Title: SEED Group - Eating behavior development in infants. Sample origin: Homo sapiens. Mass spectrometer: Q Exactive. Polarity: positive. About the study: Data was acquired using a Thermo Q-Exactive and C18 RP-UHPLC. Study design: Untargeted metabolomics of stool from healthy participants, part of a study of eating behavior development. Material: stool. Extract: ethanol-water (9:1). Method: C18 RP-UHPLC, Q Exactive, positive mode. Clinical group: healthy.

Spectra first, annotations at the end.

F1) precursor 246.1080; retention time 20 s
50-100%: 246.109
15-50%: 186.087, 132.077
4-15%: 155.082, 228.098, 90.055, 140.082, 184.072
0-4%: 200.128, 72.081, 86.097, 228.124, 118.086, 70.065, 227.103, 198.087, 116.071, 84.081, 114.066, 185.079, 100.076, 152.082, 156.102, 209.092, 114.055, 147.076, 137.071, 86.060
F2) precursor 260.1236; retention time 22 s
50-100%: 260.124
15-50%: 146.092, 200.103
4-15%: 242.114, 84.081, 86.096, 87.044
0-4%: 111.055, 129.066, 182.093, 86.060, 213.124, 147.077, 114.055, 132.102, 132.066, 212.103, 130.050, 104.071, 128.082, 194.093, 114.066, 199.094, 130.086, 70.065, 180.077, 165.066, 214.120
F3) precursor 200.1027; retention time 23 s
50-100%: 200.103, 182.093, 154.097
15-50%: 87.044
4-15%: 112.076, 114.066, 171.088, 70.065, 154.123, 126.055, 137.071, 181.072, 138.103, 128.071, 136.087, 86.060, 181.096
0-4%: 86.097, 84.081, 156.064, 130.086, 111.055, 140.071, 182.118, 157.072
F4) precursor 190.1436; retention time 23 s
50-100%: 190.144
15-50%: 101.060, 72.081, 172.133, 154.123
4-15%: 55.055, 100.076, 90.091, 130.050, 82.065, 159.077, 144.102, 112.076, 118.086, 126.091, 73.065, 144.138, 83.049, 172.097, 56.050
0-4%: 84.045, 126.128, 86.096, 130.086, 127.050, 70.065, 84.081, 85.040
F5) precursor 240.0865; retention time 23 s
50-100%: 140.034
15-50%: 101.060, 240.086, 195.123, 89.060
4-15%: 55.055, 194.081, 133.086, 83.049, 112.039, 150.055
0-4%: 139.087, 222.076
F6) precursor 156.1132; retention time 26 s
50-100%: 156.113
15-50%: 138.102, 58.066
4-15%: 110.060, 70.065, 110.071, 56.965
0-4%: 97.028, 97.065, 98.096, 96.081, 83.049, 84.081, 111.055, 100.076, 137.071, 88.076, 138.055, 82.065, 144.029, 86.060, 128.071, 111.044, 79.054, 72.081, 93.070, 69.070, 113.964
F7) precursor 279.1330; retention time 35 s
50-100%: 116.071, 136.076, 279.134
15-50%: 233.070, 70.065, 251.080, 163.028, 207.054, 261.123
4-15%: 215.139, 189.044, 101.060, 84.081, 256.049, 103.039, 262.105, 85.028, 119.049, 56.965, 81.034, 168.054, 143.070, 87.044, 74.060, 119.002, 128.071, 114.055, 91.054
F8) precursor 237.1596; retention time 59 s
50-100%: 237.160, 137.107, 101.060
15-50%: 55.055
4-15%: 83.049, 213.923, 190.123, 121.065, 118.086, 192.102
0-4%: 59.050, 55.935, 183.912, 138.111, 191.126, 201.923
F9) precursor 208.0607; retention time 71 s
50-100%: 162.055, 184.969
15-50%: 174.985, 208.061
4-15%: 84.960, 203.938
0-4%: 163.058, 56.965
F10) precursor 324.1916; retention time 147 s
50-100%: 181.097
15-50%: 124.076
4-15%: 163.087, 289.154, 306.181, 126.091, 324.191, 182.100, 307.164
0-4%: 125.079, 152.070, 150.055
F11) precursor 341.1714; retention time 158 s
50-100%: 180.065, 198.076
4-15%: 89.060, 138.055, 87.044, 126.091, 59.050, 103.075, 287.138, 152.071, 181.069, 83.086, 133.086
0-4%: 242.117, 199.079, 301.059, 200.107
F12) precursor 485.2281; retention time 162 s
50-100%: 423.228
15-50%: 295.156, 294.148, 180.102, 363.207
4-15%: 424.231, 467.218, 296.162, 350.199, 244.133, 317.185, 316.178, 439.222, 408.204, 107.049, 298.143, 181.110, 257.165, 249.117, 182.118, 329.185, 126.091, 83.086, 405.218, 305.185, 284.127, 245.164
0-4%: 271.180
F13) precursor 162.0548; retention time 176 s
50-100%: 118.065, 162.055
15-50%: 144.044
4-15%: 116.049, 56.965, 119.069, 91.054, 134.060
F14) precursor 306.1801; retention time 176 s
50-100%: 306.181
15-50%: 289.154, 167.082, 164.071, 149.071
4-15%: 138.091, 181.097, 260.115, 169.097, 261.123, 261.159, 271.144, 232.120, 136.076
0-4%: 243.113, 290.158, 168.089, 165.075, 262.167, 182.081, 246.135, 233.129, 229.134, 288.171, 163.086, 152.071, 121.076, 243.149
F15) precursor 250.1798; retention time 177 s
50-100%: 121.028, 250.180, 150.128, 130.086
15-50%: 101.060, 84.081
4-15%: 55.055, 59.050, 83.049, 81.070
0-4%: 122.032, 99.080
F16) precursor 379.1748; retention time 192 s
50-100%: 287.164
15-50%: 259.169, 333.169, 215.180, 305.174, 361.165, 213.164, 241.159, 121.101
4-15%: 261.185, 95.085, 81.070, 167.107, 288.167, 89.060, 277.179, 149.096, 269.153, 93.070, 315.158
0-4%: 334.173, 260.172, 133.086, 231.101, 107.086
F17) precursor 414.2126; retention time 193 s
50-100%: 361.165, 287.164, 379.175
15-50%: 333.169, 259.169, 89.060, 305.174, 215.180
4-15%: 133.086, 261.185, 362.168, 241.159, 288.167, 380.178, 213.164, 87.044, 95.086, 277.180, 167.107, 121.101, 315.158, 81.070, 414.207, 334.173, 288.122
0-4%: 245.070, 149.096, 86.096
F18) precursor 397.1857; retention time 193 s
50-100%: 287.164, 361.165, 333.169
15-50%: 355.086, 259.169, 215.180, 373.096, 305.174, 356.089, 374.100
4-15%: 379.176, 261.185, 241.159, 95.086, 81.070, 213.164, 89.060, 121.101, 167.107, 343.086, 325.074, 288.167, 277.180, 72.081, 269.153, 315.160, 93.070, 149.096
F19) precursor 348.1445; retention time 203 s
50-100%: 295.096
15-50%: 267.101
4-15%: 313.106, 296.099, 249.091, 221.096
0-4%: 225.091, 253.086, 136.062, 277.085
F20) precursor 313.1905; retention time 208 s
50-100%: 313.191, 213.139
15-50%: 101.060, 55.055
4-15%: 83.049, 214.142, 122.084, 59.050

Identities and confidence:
F1 (246.1080): Composition C9H16N3O5+; not identified further.
Annotated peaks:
  m/z 70.065 C4H8N+
  m/z 72.081 C4H10N+
  m/z 84.081 C5H10N+
  m/z 86.097 C5H12N+
  m/z 90.055 C3H8NO2+
  m/z 100.076 C5H10NO+
  m/z 114.055 C5H8NO2+
  m/z 114.066 C4H8N3O+
  m/z 116.071 C5H10NO2+
  m/z 118.086 C5H12NO2+
  m/z 132.077 C4H10N3O2+
  m/z 137.071 C7H9N2O+
  m/z 140.082 C6H10N3O+
  m/z 147.076 C5H11N2O3+ (loss of C4H5NO2)
  m/z 152.082 C7H10N3O+ (loss of C2H6O4)
  m/z 155.082 C7H11N2O2+ (loss of C2H5NO3)
  m/z 156.102 C8H14NO2+ (loss of CH2N2O3)
  m/z 184.072 C7H10N3O3+ (loss of C2H6O2)
  m/z 186.087 C7H12N3O3+ (loss of C2H4O2)
  m/z 198.087 C8H12N3O3+ (loss of CH4O2)
  m/z 228.098 C9H14N3O4+ (loss of H2O)
  m/z 246.109 C9H16N3O5+ precursor
F2 (260.1236): Composition C10H18N3O5+; not identified further.
Annotated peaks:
  m/z 70.065 C4H8N+
  m/z 84.081 C5H10N+
  m/z 86.060 C4H8NO+
  m/z 86.096 C5H12N+
  m/z 87.044 C4H7O2+
  m/z 104.071 C4H10NO2+
  m/z 111.055 C5H7N2O+
  m/z 114.055 C5H8NO2+
  m/z 114.066 C4H8N3O+
  m/z 128.082 C5H10N3O+
  m/z 129.066 C5H9N2O2+
  m/z 130.050 C5H8NO3+
  m/z 130.086 C6H12NO2+
  m/z 132.066 C5H10NO3+
  m/z 132.102 C6H14NO2+
  m/z 146.092 C5H12N3O2+
  m/z 147.077 C5H11N2O3+
  m/z 165.066 C8H9N2O2+ (loss of C2H9NO3)
  m/z 180.077 C8H10N3O2+ (loss of C2H8O3)
  m/z 182.093 C8H12N3O2+ (loss of C2H6O3)
  m/z 194.093 C9H12N3O2+ (loss of CH6O3)
  m/z 200.103 C8H14N3O3+ (loss of C2H4O2)
  m/z 212.103 C9H14N3O3+ (loss of CH4O2)
  m/z 242.114 C10H16N3O4+ (loss of H2O)
  m/z 260.124 C10H18N3O5+ precursor
F3 (200.1027): Composition C8H14N3O3+; not identified further.
Annotated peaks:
  m/z 70.065 C4H8N+
  m/z 84.081 C5H10N+
  m/z 86.060 C4H8NO+
  m/z 86.097 C5H12N+
  m/z 87.044 C4H7O2+
  m/z 111.055 C5H7N2O+ (loss of C3H7NO2)
  m/z 112.076 C6H10NO+ (loss of C2H4N2O2)
  m/z 114.066 C4H8N3O+ (loss of C4H6O2)
  m/z 126.055 C6H8NO2+ (loss of C2H6N2O)
  m/z 128.071 C6H10NO2+ (loss of C2H4N2O)
  m/z 130.086 C6H12NO2+ (loss of C2H2N2O)
  m/z 136.087 C7H10N3+ (loss of CH2O2 + H2O)
  m/z 137.071 C7H9N2O+ (loss of CH5NO2)
  m/z 138.103 C7H12N3+ (loss of CH2O3)
  m/z 154.097 C7H12N3O+ (loss of CH2O2)
  m/z 182.093 C8H12N3O2+ (loss of H2O)
  m/z 200.103 C8H14N3O3+ precursor
F4 (190.1436): Ion C9H20NO3+, likely [M+H]+ of C9H19NO3; structure open.
Structure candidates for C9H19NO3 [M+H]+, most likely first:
  CC(O)C(C)NCCCCC(=O)O (in silico) (8%)
  5-(4-hydroxybutylamino)pentanoic acid, O=C(O)CCCCNCCCCO (7%)
  other (85%)
Annotated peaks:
  m/z 55.055 C4H7+
  m/z 56.050 C3H6N+
  m/z 70.065 C4H8N+
  m/z 72.081 C4H10N+
  m/z 73.065 C4H9O+
  m/z 82.065 C5H8N+
  m/z 83.049 C5H7O+
  m/z 84.045 C4H6NO+
  m/z 84.081 C5H10N+
  m/z 86.096 C5H12N+
  m/z 90.091 C4H12NO+
  m/z 100.076 C5H10NO+ (loss of C4H10O2)
  m/z 101.060 C5H9O2+ (loss of C4H11NO)
  m/z 112.076 C6H10NO+ (loss of C3H10O2)
  m/z 118.086 C5H12NO2+ (loss of C4H8O)
  m/z 126.091 C7H12NO+ (loss of C2H8O2)
  m/z 126.128 C8H16N+ (loss of CH2O2 + H2O)
  m/z 130.086 C6H12NO2+ (loss of C3H8O)
  m/z 144.102 C7H14NO2+ (loss of C2H6O)
  m/z 144.138 C8H18NO+ (loss of CH2O2)
  m/z 154.123 C9H16NO+ (loss of 2 H2O)
  m/z 172.133 C9H18NO2+ (loss of H2O)
  m/z 190.144 C9H20NO3+ precursor
F5 (240.0865): Ion C11H14NO5+, likely [M+H]+ of C11H13NO5; structure open.
Annotated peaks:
  m/z 55.055 C4H7+
  m/z 83.049 C5H7O+
  m/z 89.060 C4H9O2+
  m/z 101.060 C5H9O2+
  m/z 112.039 C5H6NO2+
  m/z 140.034 C6H6NO3+
  m/z 150.055 C8H8NO2+ (loss of C3H6O3)
  m/z 194.081 C10H12NO3+ (loss of CH2O2)
  m/z 240.086 C11H14NO5+ precursor
F6 (156.1132): Ion C7H14N3O+, likely [M+H]+ of C7H13N3O; structure open.
Annotated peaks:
  m/z 58.066 C3H8N+ (loss of C4H6N2O)
  m/z 69.070 C5H9+ (loss of C2H5N3O)
  m/z 70.065 C4H8N+ (loss of C3H6N2O)
  m/z 72.081 C4H10N+ (loss of C3H4N2O)
  m/z 79.054 C6H7+ (loss of CH7N3O)
  m/z 82.065 C5H8N+ (loss of C2H6N2O)
  m/z 83.049 C5H7O+ (loss of C2H7N3)
  m/z 84.081 C5H10N+ (loss of C2H4N2O)
  m/z 86.060 C4H8NO+ (loss of C3H6N2)
  m/z 88.076 C4H10NO+ (loss of C3H4N2)
  m/z 96.081 C6H10N+ (loss of CH4N2O)
  m/z 97.065 C6H9O+ (loss of CH5N3)
  m/z 98.096 C6H12N+ (loss of CH2N2O)
  m/z 100.076 C5H10NO+ (loss of C2H4N2)
  m/z 110.060 C6H8NO+ (loss of CH6N2)
  m/z 110.071 C5H8N3+ (loss of C2H6O)
  m/z 111.055 C5H7N2O+ (loss of C2H7N)
  m/z 138.102 C7H12N3+ (loss of H2O)
  m/z 156.113 C7H14N3O+ precursor
F7 (279.1330): Ion C14H19N2O4+, likely [M+H]+ of C14H18N2O4; structure open.
Structure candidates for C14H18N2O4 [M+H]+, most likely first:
  tyrosyl-proline, NC(Cc1ccc(O)cc1)C(=O)N1CCCC1C(=O)O (30%)
  other (70%)
Annotated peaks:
  m/z 70.065 C4H8N+
  m/z 74.060 C3H8NO+
  m/z 81.034 C5H5O+
  m/z 84.081 C5H10N+
  m/z 85.028 C4H5O2+
  m/z 87.044 C4H7O2+
  m/z 91.054 C7H7+
  m/z 101.060 C5H9O2+
  m/z 103.039 C4H7O3+
  m/z 114.055 C5H8NO2+
  m/z 116.071 C5H10NO2+
  m/z 119.049 C8H7O+
  m/z 128.071 C6H10NO2+
  m/z 136.076 C8H10NO+
  m/z 143.070 C7H11O3+
  m/z 261.123 C14H17N2O3+ (loss of H2O)
  m/z 279.134 C14H19N2O4+ precursor
F8 (237.1596): Composition C13H21N2O2+; not identified further.
Annotated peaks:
  m/z 55.055 C4H7+
  m/z 59.050 C3H7O+
  m/z 83.049 C5H7O+
  m/z 101.060 C5H9O2+
  m/z 118.086 C5H12NO2+
  m/z 121.065 C8H9O+
  m/z 137.107 C8H13N2+
  m/z 190.123 C12H16NO+ (loss of CH5NO)
  m/z 192.102 C11H14NO2+ (loss of C2H7N)
  m/z 237.160 C13H21N2O2+ precursor
F9 (208.0607): Ion C10H10NO4+, likely [M+H]+ of C10H9NO4; structure open.
Structure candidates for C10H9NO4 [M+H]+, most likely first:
  2-(6-hydroxy-2-oxo-1,3-dihydroindol-3-yl)acetic acid, O=C(O)CC1C(=O)Nc2cc(O)ccc21 (15%)
  2-(5-hydroxy-2-oxo-1,3-dihydroindol-3-yl)acetic acid, O=C(O)CC1C(=O)Nc2ccc(O)cc21 (in silico) (7%)
  2-(7-hydroxy-2-oxo-1,3-dihydroindol-3-yl)acetic acid, O=C(O)CC1C(=O)Nc2c(O)cccc21 (4%)
  other (74%)
Annotated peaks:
  m/z 162.055 C9H8NO2+ (loss of CH2O2)
  m/z 208.061 C10H10NO4+ precursor
F10 (324.1916): Composition C16H26N3O4+; not identified further.
Annotated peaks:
  m/z 124.076 C7H10NO+
  m/z 126.091 C7H12NO+
  m/z 163.087 C9H11N2O+
  m/z 181.097 C9H13N2O2+
  m/z 289.154 C16H21N2O3+ (loss of H2O + NH3)
  m/z 306.181 C16H24N3O3+ (loss of H2O)
  m/z 324.191 C16H26N3O4+ precursor
F11 (341.1714): Composition C16H25N2O6+; not identified further.
Annotated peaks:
  m/z 59.050 C3H7O+
  m/z 83.086 C6H11+
  m/z 87.044 C4H7O2+
  m/z 89.060 C4H9O2+
  m/z 103.075 C5H11O2+
  m/z 126.091 C7H12NO+
  m/z 138.055 C7H8NO2+
  m/z 152.071 C8H10NO2+
  m/z 180.065 C9H10NO3+
  m/z 198.076 C9H12NO4+
  m/z 287.138 C16H19N2O3+ (loss of 3 H2O)
F12 (485.2281): Precursor ion composition C26H33N2O7+; no structure assigned.
Annotated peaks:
  m/z 83.086 C6H11+
  m/z 107.049 C7H7O+
  m/z 126.091 C7H12NO+
  m/z 180.102 C10H14NO2+
  m/z 182.118 C10H16NO2+
  m/z 244.133 C15H18NO2+
  m/z 245.164 C15H21N2O+
  m/z 257.165 C16H21N2O+
  m/z 284.127 C17H18NO3+
  m/z 294.148 C19H20NO2+
  m/z 295.156 C19H21NO2+•
  m/z 296.162 C16H24O5+•
  m/z 298.143 C18H20NO3+
  m/z 305.185 C17H25N2O3+
  m/z 317.185 C18H25N2O3+
  m/z 329.185 C19H25N2O3+
  m/z 350.199 C22H26N2O2+•
  m/z 363.207 C23H27N2O2+
  m/z 405.218 C25H29N2O3+ (loss of CH4O4)
  m/z 423.228 C25H31N2O4+ (loss of CH2O3)
  m/z 439.222 C25H31N2O5+ (loss of CH2O2)
  m/z 467.218 C26H31N2O6+ (loss of H2O)
F13 (162.0548): Ion C9H8NO2+, likely [M+H]+ of C9H7NO2; structure open.
Structure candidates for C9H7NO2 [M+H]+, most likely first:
  Indole-3-carboxylic acid, O=C(O)c1c[nH]c2ccccc12 (30%)
  3aH-indole-6-carboxylic acid, O=C(O)C1=CC2=NC=CC2C=C1 (7%)
  3aH-indole-5-carboxylic acid, O=C(O)C1=CC2C=CN=C2C=C1 (5%)
  other (58%)
Annotated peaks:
  m/z 91.054 C7H7+ (loss of C2HNO2)
  m/z 116.049 C8H6N+ (loss of CH2O2)
  m/z 118.065 C8H8N+ (loss of CO2)
  m/z 134.060 C8H8NO+ (loss of CO)
  m/z 144.044 C9H6NO+ (loss of H2O)
  m/z 162.055 C9H8NO2+ precursor
F14 (306.1801): Ion formula probably C16H24N3O3+.
Annotated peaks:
  m/z 136.076 C8H10NO+
  m/z 138.091 C8H12NO+
  m/z 149.071 C8H9N2O+
  m/z 152.071 C8H10NO2+
  m/z 163.086 C9H11N2O+
  m/z 164.071 C9H10NO2+
  m/z 167.082 C8H11N2O2+
  m/z 169.097 C8H13N2O2+
  m/z 181.097 C9H13N2O2+
  m/z 182.081 C9H12NO3+
  m/z 229.134 C14H17N2O+ (loss of C2H7NO2)
  m/z 232.120 C13H16N2O2+•
  m/z 233.129 C13H17N2O2+ (loss of C3H7NO)
  m/z 243.113 C14H15N2O2+ (loss of C2H9NO)
  m/z 260.115 C14H16N2O3+•
  m/z 261.123 C14H17N2O3+ (loss of C2H7N)
  m/z 261.159 C15H21N2O2+ (loss of CH3NO)
  m/z 271.144 C16H19N2O2+ (loss of H2O + NH3)
  m/z 288.171 C16H22N3O2+ (loss of H2O)
  m/z 289.154 C16H21N2O3+ (loss of NH3)
  m/z 306.181 C16H24N3O3+ precursor
F15 (250.1798): Composition C15H24NO2+; not identified further.
Annotated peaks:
  m/z 55.055 C4H7+
  m/z 59.050 C3H7O+
  m/z 81.070 C6H9+
  m/z 83.049 C5H7O+
  m/z 84.081 C5H10N+
  m/z 101.060 C5H9O2+
  m/z 121.028 C7H5O2+
  m/z 130.086 C6H12NO2+
  m/z 150.128 C10H16N+
  m/z 250.180 C15H24NO2+ precursor
F16 (379.1748): Composition C20H27O7+; not identified further.
Annotated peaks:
  m/z 81.070 C6H9+
  m/z 89.060 C4H9O2+
  m/z 93.070 C7H9+
  m/z 95.085 C7H11+
  m/z 149.096 C10H13O+
  m/z 167.107 C10H15O2+
  m/z 213.164 C16H21+
  m/z 215.180 C16H23+
  m/z 241.159 C17H21O+
  m/z 259.169 C17H23O2+
  m/z 261.185 C17H25O2+
  m/z 269.153 C18H21O2+
  m/z 277.179 C17H25O3+
  m/z 287.164 C18H23O3+ (loss of C2H4O4)
  m/z 305.174 C18H25O4+ (loss of C2H2O3)
  m/z 315.158 C19H23O4+ (loss of CH2O2 + H2O)
  m/z 333.169 C19H25O5+ (loss of CH2O2)
  m/z 361.165 C20H25O6+ (loss of H2O)
F17 (414.2126): Ion C20H32NO8+, likely [M+NH4]+ of C20H28O8; structure open.
Annotated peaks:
  m/z 81.070 C6H9+
  m/z 87.044 C4H7O2+
  m/z 89.060 C4H9O2+
  m/z 95.086 C7H11+
  m/z 167.107 C10H15O2+
  m/z 213.164 C16H21+
  m/z 215.180 C16H23+
  m/z 241.159 C17H21O+
  m/z 259.169 C17H23O2+
  m/z 261.185 C17H25O2+
  m/z 277.180 C17H25O3+
  m/z 287.164 C18H23O3+
  m/z 305.174 C18H25O4+
  m/z 315.158 C19H23O4+ (loss of CH9NO4)
  m/z 333.169 C19H25O5+ (loss of CH7NO3)
  m/z 361.165 C20H25O6+ (loss of 2 H2O + NH3)
  m/z 379.175 C20H27O7+ (loss of H2O + NH3)
F18 (397.1857): Ion C20H29O8+, likely [M+H]+ of C20H28O8; structure open.
Annotated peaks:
  m/z 81.070 C6H9+
  m/z 89.060 C4H9O2+
  m/z 93.070 C7H9+
  m/z 95.086 C7H11+
  m/z 149.096 C10H13O+
  m/z 167.107 C10H15O2+
  m/z 213.164 C16H21+
  m/z 215.180 C16H23+
  m/z 241.159 C17H21O+
  m/z 259.169 C17H23O2+
  m/z 261.185 C17H25O2+
  m/z 269.153 C18H21O2+
  m/z 277.180 C17H25O3+
  m/z 287.164 C18H23O3+
  m/z 305.174 C18H25O4+ (loss of C2H4O4)
  m/z 315.160 C19H23O4+ (loss of CH6O4)
  m/z 333.169 C19H25O5+ (loss of CH2O2 + H2O)
  m/z 361.165 C20H25O6+ (loss of 2 H2O)
  m/z 379.176 C20H27O7+ (loss of H2O)
F19 (348.1445): Ion C18H22NO6+, likely [M+NH4]+ of C18H18O6; structure open.
Structure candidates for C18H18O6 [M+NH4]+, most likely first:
  O=C(O)CCc1ccc(O)c(-c2cc(CCC(=O)O)ccc2O)c1 (9%)
  2,2-bis(3-hydroxyphenyl)hexanedioic acid, O=C(O)CCCC(C(=O)O)(c1cccc(O)c1)c1cccc(O)c1 (4%)
  O=C(O)CCc1cccc(O)c1-c1c(O)cccc1CCC(=O)O (in silico) (3%)
  other (84%)
Annotated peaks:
  m/z 221.096 C16H13O+
  m/z 249.091 C17H13O2+ (loss of CH9NO4)
  m/z 267.101 C17H15O3+ (loss of CH7NO3)
  m/z 295.096 C18H15O4+ (loss of 2 H2O + NH3)
  m/z 313.106 C18H17O5+ (loss of H2O + NH3)
F20 (313.1905): Ion formula probably C19H25N2O2+.
Annotated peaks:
  m/z 55.055 C4H7+
  m/z 59.050 C3H7O+
  m/z 83.049 C5H7O+
  m/z 101.060 C5H9O2+
  m/z 213.139 C14H17N2+
  m/z 313.191 C19H25N2O2+ precursor
